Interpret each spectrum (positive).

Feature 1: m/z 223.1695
223.1696 (83, C14H23O2+ (precursor)), 205.1588 (595, C14H21O+ (loss of H2O)), 187.1482 (263, C14H19+ (loss of 2 H2O)), 181.1586 (33), 163.1482 (999, C12H19+ (loss of C2H4O2)), 163.1123 (31), 161.1326 (166, C12H17+ (loss of C2H6O2)), 149.0961 (49, C10H13O+ (loss of C4H10O)), 147.1168 (413, C11H15+ (loss of C3H8O2)), 145.1012 (161, C11H13+ (loss of C3H10O2)), 135.1168 (98, C10H15+ (loss of C4H8O2)), 121.1012 (153, C9H13+ (loss of C5H10O2)), 119.0855 (76, C9H11+ (loss of C5H12O2)), 107.0855 (383, C8H11+ (loss of C6H12O2)), 105.0699 (54, C8H9+ (loss of C6H14O2)), 99.0804 (41, C6H11O+ (loss of C8H12O)), 97.0648 (100, C6H9O+ (loss of C8H14O)), 95.0855 (79, C7H11+ (loss of C7H12O2)), 93.0699 (108, C7H9+ (loss of C7H14O2)), 81.0700 (82, C6H9+ (loss of C8H14O2))
Result: Composition C14H23O2+; not identified further. Confidence 1.00. Elutes at 9.6 min.

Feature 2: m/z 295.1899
295.1901 (285, C17H27O4+ (precursor)), 277.1798 (43, C17H25O3+ (loss of H2O)), 249.1850 (43, C16H25O2+ (loss of CH2O2)), 239.1280 (239, C13H19O4+ (loss of C4H8)), 221.1176 (999, C13H17O3+ (loss of C4H10O)), 203.1068 (135), 195.1746 (58, C13H23O+ (loss of C4H4O3)), 193.1225 (278, C12H17O2+ (loss of C5H10O2)), 179.1068 (82, C11H15O2+ (loss of C6H12O2)), 175.1119 (276, C12H15O+ (loss of C5H12O3)), 167.1069 (688, C10H15O2+ (loss of C7H12O2)), 165.0549 (87, C9H9O3+ (loss of C8H18O)), 161.0963 (104, C11H13O+ (loss of C6H14O3)), 149.0961 (36), 147.1169 (34), 139.1118 (206, C9H15O+ (loss of C8H12O3)), 137.0961 (36), 137.0599 (58, C8H9O2+ (loss of C9H18O2)), 133.1012 (97, C10H13+ (loss of C7H14O4)), 121.1013 (174, C9H13+ (loss of C8H14O4)), 119.0856 (46, C9H11+ (loss of C8H16O4)), 113.0961 (150, C7H13O+ (loss of C10H14O3)), 101.0234 (287, C4H5O3+ (loss of C13H22O)), 95.0857 (42, C7H11+), 93.0700 (47, C7H9+), 85.0286 (689, C4H5O2+), 83.0857 (90, C6H11+), 81.0700 (32)
Result: Likely formula C17H26O4 ([M+H]+, ion C17H27O4+). Confidence 0.85. Elutes at 9.6 min.

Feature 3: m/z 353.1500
353.1487 (265, C17H27ClNaO4+ (precursor)), 317.1725 (999, C17H26NaO4+ (loss of HCl)), 233.1151 (37), 207.0997 (35), 193.0838 (174, C9H14NaO3+ (loss of C8H13ClO))
Result: Likely formula C17H27ClO4 ([M+Na]+, ion C17H27ClNaO4+). Confidence 0.93. Elutes at 9.7 min.

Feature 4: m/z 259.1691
259.1691 (999, C17H23O2+ (precursor)), 227.1434 (579, C16H19O+ (loss of CH4O)), 217.1224 (82, C14H17O2+ (loss of C3H6)), 209.1328 (351, C16H17+ (loss of CH6O2)), 199.1483 (295, C15H19+ (loss of C2H4O2)), 199.1120 (112, C14H15O+ (loss of C3H8O)), 185.1327 (789, C14H17+ (loss of C3H6O2)), 185.0967 (236, C13H13O+ (loss of C4H10O)), 183.1170 (365, C14H15+ (loss of C3H8O2)), 181.1012 (129, C14H13+ (loss of C3H10O2)), 171.1168 (141, C13H15+ (loss of C4H8O2)), 167.0856 (140), 157.1015 (389, C12H13+ (loss of C5H10O2)), 155.0857 (110, C12H11+ (loss of C5H12O2)), 145.1014 (260, C11H13+ (loss of C6H10O2)), 143.0857 (648, C11H11+ (loss of C6H12O2)), 131.0857 (426, C10H11+ (loss of C7H12O2)), 129.0700 (250, C10H9+ (loss of C7H14O2)), 128.0621 (66), 119.0857 (130, C9H11+ (loss of C8H12O2)), 117.0699 (302, C9H9+ (loss of C8H14O2)), 107.0855 (74, C8H11+ (loss of C9H12O2)), 105.0700 (147, C8H9+ (loss of C9H14O2)), 93.0699 (109, C7H9+ (loss of C10H14O2)), 91.0543 (154, C7H7+ (loss of C10H16O2)), 85.0649 (64, C5H9O+ (loss of C12H14O)), 81.0701 (93, C6H9+ (loss of C11H14O2)), 79.0545 (105, C6H7+ (loss of C11H16O2))
Result: Composition C17H23O2+; not identified further. Confidence 1.00. Elutes at 9.7 min.

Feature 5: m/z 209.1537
209.1534 (462, C13H21O2+ (precursor)), 191.1432 (154, C13H19O+ (loss of H2O)), 173.1328 (78, C13H17+ (loss of 2 H2O)), 167.1066 (48, C10H15O2+ (loss of C3H6)), 163.1483 (707, C12H19+ (loss of CH2O2)), 153.0912 (351, C9H13O2+ (loss of C4H8)), 149.1326 (400, C11H17+ (loss of C2H4O2)), 149.0964 (95, C10H13O+ (loss of C3H8O)), 147.1170 (51, C11H15+ (loss of C2H6O2)), 139.0753 (121, C8H11O2+ (loss of C5H10)), 135.1168 (215, C10H15+ (loss of C3H6O2)), 135.0805 (124, C9H11O+ (loss of C4H10O)), 131.0855 (79, C10H11+ (loss of C3H10O2)), 125.0961 (74, C8H13O+ (loss of C5H8O)), 123.1169 (107, C9H15+ (loss of C4H6O2)), 121.1013 (325, C9H13+ (loss of C4H8O2)), 117.9596 (50), 111.0806 (61, C7H11O+ (loss of C6H10O)), 109.1013 (310, C8H13+ (loss of C5H8O2)), 107.0856 (999, C8H11+ (loss of C5H10O2)), 105.0701 (48, C8H9+ (loss of C5H12O2)), 95.0856 (256, C7H11+ (loss of C6H10O2)), 93.0700 (416, C7H9+ (loss of C6H12O2)), 91.0545 (42, C7H7+ (loss of C6H14O2)), 84.9598 (43), 83.0856 (75, C6H11+ (loss of C7H10O2)), 81.0701 (198, C6H9+ (loss of C7H12O2)), 79.0545 (86, C6H7+ (loss of C7H14O2))
Result: Composition C13H21O2+; not identified further. Confidence 1.00. Elutes at 9.7 min.

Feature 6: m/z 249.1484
249.1487 (999, C15H21O3+ (precursor)), 231.1381 (553, C15H19O2+ (loss of H2O)), 217.1232 (181, C14H17O2+ (loss of CH4O)), 203.1430 (126, C14H19O+ (loss of CH2O2)), 189.1275 (369, C13H17O+ (loss of C2H4O2)), 189.0912 (129, C12H13O2+ (loss of C3H8O)), 179.0705 (206, C10H11O3+ (loss of C5H10)), 175.1479 (202, C13H19+ (loss of C2H2O3)), 175.1121 (264, C12H15O+ (loss of C3H6O2)), 173.1326 (99, C13H17+ (loss of C2H4O3)), 171.1171 (168, C13H15+ (loss of C2H6O3)), 161.1332 (156, C12H17+ (loss of C3H4O3)), 161.0964 (165, C11H13O+ (loss of C4H8O2)), 157.1011 (125, C12H13+ (loss of C3H8O3)), 147.1169 (126, C11H15+ (loss of C4H6O3)), 147.0806 (114, C10H11O+ (loss of C5H10O2)), 143.0857 (95, C11H11+ (loss of C4H10O3)), 135.0805 (93, C9H11O+ (loss of C6H10O2)), 133.1012 (227, C10H13+ (loss of C5H8O3)), 123.0806 (93, C8H11O+ (loss of C7H10O2)), 121.1013 (314, C9H13+ (loss of C6H8O3)), 119.0854 (245, C9H11+ (loss of C6H10O3)), 107.0857 (126, C8H11+ (loss of C7H10O3)), 105.0699 (171, C8H9+ (loss of C7H12O3)), 95.0856 (146, C7H11+ (loss of C8H10O3)), 93.0699 (138, C7H9+ (loss of C8H12O3)), 85.0651 (116, C5H9O+ (loss of C10H12O2)), 81.0701 (152, C6H9+ (loss of C9H12O3))
Result: Composition C15H21O3+; not identified further. Confidence 1.00. Elutes at 9.8 min.

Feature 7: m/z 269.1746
269.1747 (141, C15H25O4+ (precursor)), 237.1488 (53, C14H21O3+ (loss of CH4O)), 195.1381 (999, C12H19O2+ (loss of C3H6O2)), 193.1589 (77, C13H21O+ (loss of C2H4O3)), 191.1432 (77, C13H19O+ (loss of C2H6O3)), 175.1484 (44, C13H19+ (loss of C2H6O4)), 167.1432 (99, C11H19O+ (loss of C4H6O3)), 153.0911 (34), 151.1483 (135, C11H19+ (loss of C4H6O4)), 149.1326 (143, C11H17+ (loss of C4H8O4)), 139.0754 (137, C8H11O2+ (loss of C7H14O2)), 137.0962 (103, C9H13O+ (loss of C6H12O3)), 135.0805 (121, C9H11O+ (loss of C6H14O3)), 125.0962 (51, C8H13O+ (loss of C7H12O3)), 111.0805 (36), 109.1013 (204, C8H13+ (loss of C7H12O4)), 107.0856 (47, C8H11+ (loss of C7H14O4)), 95.0856 (59, C7H11+ (loss of C8H14O4))
Result: Likely formula C15H24O4 ([M+H]+, ion C15H25O4+). Confidence 0.91. Elutes at 9.8 min.

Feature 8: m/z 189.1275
189.1275 (999, C13H17O+ (precursor)), 174.1041 (47), 171.1170 (799, C13H15+ (loss of H2O)), 159.1171 (185, C12H15+ (loss of CH2O)), 156.0936 (291, C12H12+•), 147.1169 (34, C11H15+ (loss of C2H2O)), 147.0805 (33, C10H11O+ (loss of C3H6)), 145.1013 (112, C11H13+ (loss of C2H4O)), 143.0855 (38, C11H11+ (loss of C2H6O)), 133.1013 (32), 119.0856 (37, C9H11+ (loss of C4H6O))
Result: Composition C13H17O+; not identified further. Confidence 1.00. Elutes at 9.8 min.

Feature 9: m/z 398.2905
281.1900 (152, C20H25O+ (loss of C2H15NO4)), 201.1275 (353, C14H17O+ (loss of C8H23NO4)), 187.1120 (246, C13H15O+), 183.1170 (361, C14H15+), 179.1067 (164, C11H15O2+), 173.1326 (189, C13H17+), 171.1167 (185, C13H15+), 169.1013 (353, C13H13+), 161.0963 (999, C11H13O+), 159.1171 (338, C12H15+), 157.1014 (326, C12H13+), 155.0855 (180, C12H11+), 145.1013 (325, C11H13+), 143.0856 (285, C11H11+), 141.0699 (224, C11H9+), 133.1013 (585, C10H13+), 131.0857 (416, C10H11+), 129.0699 (245, C10H9+), 121.1013 (177, C9H13+), 119.0856 (375, C9H11+), 117.0700 (695, C9H9+), 107.0856 (216, C8H11+), 105.0700 (312, C8H9+), 95.0856 (180, C7H11+), 93.0700 (285, C7H9+), 91.0543 (521, C7H7+), 81.0701 (226, C6H9+), 79.0545 (225, C6H7+)
Result: Likely formula C22H36O5 ([M+NH4]+, ion C22H40NO5+). Confidence 0.80. Elutes at 9.8 min.

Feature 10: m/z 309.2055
309.2049 (88, C18H29O4+ (precursor)), 281.2108 (584, C17H29O3+ (loss of CO)), 277.1794 (115, C17H25O3+ (loss of CH4O)), 253.1434 (270, C14H21O4+ (loss of C4H8)), 249.1849 (231, C16H25O2+ (loss of C2H4O2)), 239.1278 (115, C13H19O4+ (loss of C5H10)), 225.1487 (121, C13H21O3+ (loss of C5H8O)), 221.1899 (68, C15H25O+ (loss of C3H4O3)), 221.1175 (556, C13H17O3+ (loss of C5H12O)), 207.1381 (67, C13H19O2+ (loss of C5H10O2)), 197.0809 (164, C10H13O4+ (loss of C8H16)), 193.1224 (890, C12H17O2+ (loss of C6H12O2)), 179.1068 (310, C11H15O2+ (loss of C7H14O2)), 177.1275 (68, C12H17O+ (loss of C6H12O3)), 175.1119 (236, C12H15O+ (loss of C6H14O3)), 165.0547 (419, C9H9O3+ (loss of C9H20O)), 161.0962 (88, C11H13O+ (loss of C7H16O3)), 153.0547 (158, C8H9O3+ (loss of C10H20O)), 151.1118 (144, C10H15O+ (loss of C8H14O3)), 147.1168 (136, C11H15+ (loss of C7H14O4)), 137.0597 (352, C8H9O2+ (loss of C10H20O2)), 133.1012 (287, C10H13+ (loss of C8H16O4)), 123.0440 (116, C7H7O2+ (loss of C11H22O2)), 119.0856 (121, C9H11+ (loss of C9H18O4)), 115.0390 (999, C5H7O3+ (loss of C13H22O)), 87.0441 (98, C4H7O2+), 85.0285 (86, C4H5O2+), 83.0857 (144, C6H11+)
Result: Composition C18H29O4+; not identified further. Confidence 1.00. Elutes at 9.9 min.

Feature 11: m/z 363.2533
363.2523 (851, C22H35O4+ (precursor)), 331.2268 (315, C21H31O3+ (loss of CH4O)), 313.2160 (734, C21H29O2+ (loss of CH6O2)), 281.1897 (438, C20H25O+ (loss of C2H10O3)), 263.1799 (378, C20H23+ (loss of C2H12O4)), 197.1326 (413, C15H17+ (loss of C7H18O4)), 185.1328 (323, C14H17+ (loss of C8H18O4)), 183.1171 (503, C14H15+ (loss of C8H20O4)), 171.1168 (415, C13H15+ (loss of C9H20O4)), 169.1010 (461, C13H13+ (loss of C9H22O4)), 159.1169 (345, C12H15+), 157.1015 (535, C12H13+), 151.0967 (999, C6H15O4+), 147.1170 (329, C11H15+), 145.1013 (391, C11H13+), 143.0855 (427, C11H11+), 133.1012 (491, C10H13+), 131.0858 (578, C10H11+), 129.0700 (496, C10H9+), 119.0857 (490, C9H11+), 117.0698 (377, C9H9+), 107.0857 (494, C8H11+), 105.0700 (403, C8H9+), 95.0856 (559, C7H11+), 93.0701 (459, C7H9+), 91.0542 (420, C7H7+), 89.0598 (795), 81.0702 (387, C6H9+)
Result: Composition C22H35O4+; not identified further. Confidence 1.00. Elutes at 9.9 min.

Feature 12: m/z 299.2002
299.1998 (999, C20H27O2+ (precursor)), 281.1899 (354, C20H25O+ (loss of H2O)), 225.1284 (187, C16H17O+ (loss of C4H10O)), 207.1379 (270, C13H19O2+ (loss of C7H8)), 199.1484 (256, C15H19+ (loss of C5H8O2)), 197.1328 (316, C15H17+ (loss of C5H10O2)), 189.1277 (415, C13H17O+ (loss of C7H10O)), 183.1171 (242, C14H15+ (loss of C6H12O2)), 173.1326 (209, C13H17+ (loss of C7H10O2)), 171.1170 (595, C13H15+ (loss of C7H12O2)), 169.1017 (230, C13H13+ (loss of C7H14O2)), 159.1171 (232, C12H15+ (loss of C8H12O2)), 157.1015 (436, C12H13+ (loss of C8H14O2)), 156.0937 (199, C12H12+•), 155.0857 (206, C12H11+ (loss of C8H16O2)), 147.1169 (269, C11H15+ (loss of C9H12O2)), 145.1014 (306, C11H13+ (loss of C9H14O2)), 143.0857 (341, C11H11+ (loss of C9H16O2)), 133.1013 (305, C10H13+ (loss of C10H14O2)), 131.0857 (361, C10H11+ (loss of C10H16O2)), 121.1013 (285, C9H13+ (loss of C11H14O2)), 119.0857 (612, C9H11+ (loss of C11H16O2)), 107.0857 (249, C8H11+ (loss of C12H16O2)), 105.0700 (324, C8H9+ (loss of C12H18O2)), 95.0856 (184, C7H11+), 93.0700 (230, C7H9+), 91.0544 (210, C7H7+), 81.0701 (250, C6H9+)
Result: Composition C20H27O2+; not identified further. Confidence 1.00. Elutes at 9.9 min.

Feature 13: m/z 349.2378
349.2363 (991, C21H33O4+ (precursor)), 299.2002 (540), 281.1902 (579), 201.1277 (430, C14H17O+ (loss of C7H16O3)), 197.1329 (503), 183.1170 (639, C14H15+ (loss of C7H18O4)), 171.1168 (552, C13H15+ (loss of C8H18O4)), 169.1013 (507, C13H13+ (loss of C8H20O4)), 161.0962 (518, C11H13O+ (loss of C10H20O3)), 159.1172 (579, C12H15+ (loss of C9H18O4)), 157.1013 (613, C12H13+ (loss of C9H20O4)), 149.0963 (446, C10H13O+), 145.1015 (681, C11H13+), 143.0858 (580, C11H11+), 133.1014 (765, C10H13+), 131.0858 (932, C10H11+), 129.0700 (593, C10H9+), 121.1013 (612, C9H13+), 119.0857 (999, C9H11+), 117.0700 (763, C9H9+), 109.1013 (587, C8H13+), 107.0856 (674, C8H11+), 105.0700 (784, C8H9+), 95.0857 (726, C7H11+), 93.0701 (771, C7H9+), 91.0544 (916, C7H7+), 81.0701 (974, C6H9+), 79.0545 (722, C6H7+)
Result: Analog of 3-HYDROXY-4-(SUCCIN-2-YL)-CARYOLANE delta-LACTONE (CC12CCC3C(CC3(C)C)C3(C1)OC(=O)CC(C(=O)O)C3CC2); mass difference +28.0313, +C2H4. (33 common, 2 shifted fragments) Formula C21H32O4, [M+H]+. Treat the relationship as a lead only. Elutes at 9.9 min.

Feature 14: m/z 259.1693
259.1693 (999, C17H23O2+ (precursor)), 227.1434 (568, C16H19O+ (loss of CH4O)), 223.1329 (98), 217.1225 (80, C14H17O2+ (loss of C3H6)), 209.1326 (390, C16H17+ (loss of CH6O2)), 199.1484 (302, C15H19+ (loss of C2H4O2)), 199.1121 (137, C14H15O+ (loss of C3H8O)), 185.1326 (719, C14H17+ (loss of C3H6O2)), 185.0967 (229, C13H13O+ (loss of C4H10O)), 183.1171 (417, C14H15+ (loss of C3H8O2)), 181.1014 (181, C14H13+ (loss of C3H10O2)), 171.1170 (175, C13H15+ (loss of C4H8O2)), 167.0856 (148), 163.1121 (123, C11H15O+ (loss of C6H8O)), 157.1014 (379, C12H13+ (loss of C5H10O2)), 155.0856 (137, C12H11+ (loss of C5H12O2)), 149.0963 (70, C10H13O+ (loss of C7H10O)), 145.1013 (355, C11H13+ (loss of C6H10O2)), 143.0856 (684, C11H11+ (loss of C6H12O2)), 131.0857 (528, C10H11+ (loss of C7H12O2)), 129.0700 (302, C10H9+ (loss of C7H14O2)), 119.0856 (144, C9H11+ (loss of C8H12O2)), 117.0699 (366, C9H9+ (loss of C8H14O2)), 105.0699 (160, C8H9+ (loss of C9H14O2)), 93.0700 (102, C7H9+ (loss of C10H14O2)), 91.0543 (138, C7H7+ (loss of C10H16O2)), 81.0700 (126, C6H9+ (loss of C11H14O2)), 79.0544 (120, C6H7+ (loss of C11H16O2))
Result: Composition C17H23O2+; not identified further. Confidence 1.00. Elutes at 10.0 min.

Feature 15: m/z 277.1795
277.1797 (104, C17H25O3+ (precursor)), 249.1851 (48, C16H25O2+ (loss of CO)), 245.1537 (43, C16H21O2+ (loss of CH4O)), 231.1746 (80, C16H23O+ (loss of CH2O2)), 221.1175 (162, C13H17O3+ (loss of C4H8)), 213.1638 (33), 203.1796 (68, C15H23+ (loss of C2H2O3)), 203.1067 (80, C13H15O2+ (loss of C4H10O)), 175.1119 (55, C12H15O+ (loss of C5H10O2)), 165.0548 (351, C9H9O3+ (loss of C8H16)), 163.1119 (32), 161.0963 (71, C11H13O+ (loss of C6H12O2)), 149.0963 (43, C10H13O+ (loss of C7H12O2)), 147.1169 (52, C11H15+ (loss of C6H10O3)), 147.0441 (276, C9H7O2+ (loss of C8H18O)), 137.0598 (999, C8H9O2+ (loss of C9H16O)), 135.1170 (42, C10H15+ (loss of C7H10O3)), 133.1012 (38), 125.0598 (31), 121.1012 (34), 119.0855 (36), 111.0441 (129, C6H7O2+ (loss of C11H18O)), 109.0649 (71, C7H9O+ (loss of C10H16O2)), 107.0856 (33), 95.0856 (39), 93.0699 (31), 81.0701 (125, C6H9+ (loss of C11H16O3))
Result: Composition C17H25O3+; not identified further. Confidence 0.99. Elutes at 10.0 min.

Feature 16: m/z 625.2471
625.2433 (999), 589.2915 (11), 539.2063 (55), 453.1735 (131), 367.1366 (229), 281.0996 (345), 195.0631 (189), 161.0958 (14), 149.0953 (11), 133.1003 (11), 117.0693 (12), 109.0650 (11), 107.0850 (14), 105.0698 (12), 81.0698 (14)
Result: No confident match or formula. Elutes at 10.0 min.

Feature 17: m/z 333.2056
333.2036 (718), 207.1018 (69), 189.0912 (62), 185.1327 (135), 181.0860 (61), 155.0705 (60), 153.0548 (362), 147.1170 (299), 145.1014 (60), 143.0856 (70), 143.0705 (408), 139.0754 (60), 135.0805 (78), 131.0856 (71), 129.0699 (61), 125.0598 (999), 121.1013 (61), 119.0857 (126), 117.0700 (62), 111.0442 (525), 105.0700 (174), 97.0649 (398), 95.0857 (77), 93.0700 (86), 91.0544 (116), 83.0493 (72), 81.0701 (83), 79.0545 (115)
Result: No confident match or formula. Elutes at 10.0 min.

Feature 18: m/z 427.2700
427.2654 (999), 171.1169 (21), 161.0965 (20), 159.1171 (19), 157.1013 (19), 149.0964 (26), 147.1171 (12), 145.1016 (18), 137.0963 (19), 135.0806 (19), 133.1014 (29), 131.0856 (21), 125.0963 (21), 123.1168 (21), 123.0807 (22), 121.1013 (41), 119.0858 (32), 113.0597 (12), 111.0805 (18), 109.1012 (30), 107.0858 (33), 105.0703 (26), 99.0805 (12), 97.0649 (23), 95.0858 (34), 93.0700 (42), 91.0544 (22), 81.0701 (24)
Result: Not annotated. Elutes at 10.1 min.

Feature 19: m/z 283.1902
283.1900 (743, C16H27O4+ (precursor)), 265.1765 (155), 251.1642 (259, C15H23O3+ (loss of CH4O)), 233.1538 (372, C15H21O2+ (loss of CH6O2)), 209.1537 (765, C13H21O2+ (loss of C3H6O2)), 207.1385 (224, C13H19O2+ (loss of C3H8O2)), 205.1589 (398, C14H21O+ (loss of C2H6O3)), 191.1433 (347, C13H19O+ (loss of C3H8O3)), 187.1482 (203, C14H19+ (loss of C2H8O4)), 179.1431 (191, C12H19O+ (loss of C4H8O3)), 173.1328 (300, C13H17+ (loss of C3H10O4)), 165.1640 (353, C12H21+ (loss of C4H6O4)), 163.1484 (543, C12H19+ (loss of C4H8O4)), 157.0498 (238, C7H9O4+ (loss of C9H18)), 153.0911 (269, C9H13O2+ (loss of C7H14O2)), 151.1483 (254, C11H19+ (loss of C5H8O4)), 149.0963 (229, C10H13O+ (loss of C6H14O3)), 135.1169 (265, C10H15+ (loss of C6H12O4)), 135.0805 (282, C9H11O+ (loss of C7H16O3)), 123.1169 (524, C9H15+ (loss of C7H12O4)), 121.1012 (371, C9H13+ (loss of C7H14O4)), 109.1013 (999, C8H13+ (loss of C8H14O4)), 107.0856 (479, C8H11+ (loss of C8H16O4)), 95.0856 (590, C7H11+ (loss of C9H16O4)), 93.0700 (179, C7H9+ (loss of C9H18O4)), 85.1013 (275, C6H13+ (loss of C10H14O4)), 83.0857 (245, C6H11+), 81.0701 (282, C6H9+)
Result: Likely formula C16H26O4 ([M+H]+, ion C16H27O4+). Confidence 0.83. Elutes at 10.2 min.

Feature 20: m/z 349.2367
349.2357 (999, C21H33O4+ (precursor)), 313.2162 (74, C21H29O2+ (loss of 2 H2O)), 281.1897 (75, C20H25O+ (loss of CH8O3)), 197.1325 (66), 183.1171 (95, C14H15+ (loss of C7H18O4)), 171.1167 (95, C13H15+ (loss of C8H18O4)), 169.1012 (81, C13H13+ (loss of C8H20O4)), 159.1168 (66, C12H15+ (loss of C9H18O4)), 157.1013 (108, C12H13+ (loss of C9H20O4)), 147.1171 (88, C11H15+), 147.0805 (60, C10H11O+), 145.1014 (89, C11H13+), 143.0857 (97, C11H11+), 135.0806 (69, C9H11O+), 133.1013 (106, C10H13+), 131.0857 (132, C10H11+), 129.0700 (113, C10H9+), 121.1012 (86, C9H13+), 119.0856 (121, C9H11+), 117.0699 (112, C9H9+), 109.1012 (64, C8H13+), 107.0856 (112, C8H11+), 105.0700 (104, C8H9+), 95.0856 (121, C7H11+), 93.0700 (149, C7H9+), 91.0543 (121, C7H7+), 81.0701 (132, C6H9+), 79.0544 (96, C6H7+)
Result: Likely formula C21H32O4 ([M+H]+, ion C21H33O4+). Confidence 0.86. Elutes at 10.2 min.

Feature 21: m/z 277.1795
277.1794 (242, C17H25O3+ (precursor)), 245.1539 (253, C16H21O2+ (loss of CH4O)), 227.1435 (120, C16H19O+ (loss of CH6O2)), 217.1585 (89, C15H21O+ (loss of C2H4O2)), 203.1070 (95, C13H15O2+ (loss of C4H10O)), 199.1482 (175, C15H19+ (loss of C2H6O3)), 185.1327 (95, C14H17+ (loss of C3H8O3)), 161.0964 (305, C11H13O+ (loss of C6H12O2)), 157.1013 (125, C12H13+ (loss of C5H12O3)), 149.0963 (161, C10H13O+ (loss of C7H12O2)), 147.0806 (174, C10H11O+ (loss of C7H14O2)), 143.0856 (116, C11H11+ (loss of C6H14O3)), 135.0806 (139, C9H11O+ (loss of C8H14O2)), 133.1011 (100, C10H13+ (loss of C7H12O3)), 131.0857 (184, C10H11+ (loss of C7H14O3)), 121.1012 (105, C9H13+ (loss of C8H12O3)), 121.0650 (150, C8H9O+ (loss of C9H16O2)), 119.0857 (234, C9H11+ (loss of C8H14O3)), 117.0699 (149, C9H9+ (loss of C8H16O3)), 109.0649 (825, C7H9O+ (loss of C10H16O2)), 107.0857 (107, C8H11+ (loss of C9H14O3)), 107.0493 (96, C7H7O+ (loss of C10H18O2)), 105.0700 (119, C8H9+ (loss of C9H16O3)), 95.0856 (93, C7H11+ (loss of C10H14O3)), 93.0700 (176, C7H9+ (loss of C10H16O3)), 91.0543 (235, C7H7+ (loss of C10H18O3)), 81.0701 (999, C6H9+ (loss of C11H16O3)), 79.0544 (334, C6H7+ (loss of C11H18O3))
Result: Composition C17H25O3+; not identified further. Confidence 1.00. Elutes at 10.2 min.

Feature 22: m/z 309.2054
281.2106 (456, C17H29O3+ (loss of CO)), 277.1790 (93, C17H25O3+ (loss of CH4O)), 253.1431 (225, C14H21O4+ (loss of C4H8)), 249.1846 (184, C16H25O2+ (loss of C2H4O2)), 239.1276 (122, C13H19O4+ (loss of C5H10)), 225.1485 (105, C13H21O3+ (loss of C5H8O)), 221.1896 (63, C15H25O+ (loss of C3H4O3)), 221.1172 (460, C13H17O3+ (loss of C5H12O)), 207.1379 (64, C13H19O2+ (loss of C5H10O2)), 197.0807 (144, C10H13O4+ (loss of C8H16)), 193.1222 (838, C12H17O2+ (loss of C6H12O2)), 179.1066 (290, C11H15O2+ (loss of C7H14O2)), 177.1273 (68, C12H17O+ (loss of C6H12O3)), 175.1117 (233, C12H15O+ (loss of C6H14O3)), 165.0546 (406, C9H9O3+ (loss of C9H20O)), 161.0961 (84, C11H13O+ (loss of C7H16O3)), 153.0546 (158, C8H9O3+ (loss of C10H20O)), 151.1117 (147, C10H15O+ (loss of C8H14O3)), 147.1167 (134, C11H15+ (loss of C7H14O4)), 137.0958 (69, C9H13O+ (loss of C9H16O3)), 137.0596 (364, C8H9O2+ (loss of C10H20O2)), 133.1011 (281, C10H13+ (loss of C8H16O4)), 123.0439 (120, C7H7O2+ (loss of C11H22O2)), 119.0854 (122, C9H11+ (loss of C9H18O4)), 115.0389 (999, C5H7O3+ (loss of C13H22O)), 87.0441 (112, C4H7O2+), 85.0284 (100, C4H5O2+), 83.0856 (145, C6H11+)
Result: Composition C18H29O4+; not identified further. Confidence 1.00. Elutes at 10.3 min.

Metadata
Organism: Pseudo-nitzschia delicatissima
Acquired on: Q-Exactive
Extract: filtered (DOM)
Material: culture dissolved organic matter
Study: Pseudonitzschia Metabolomes
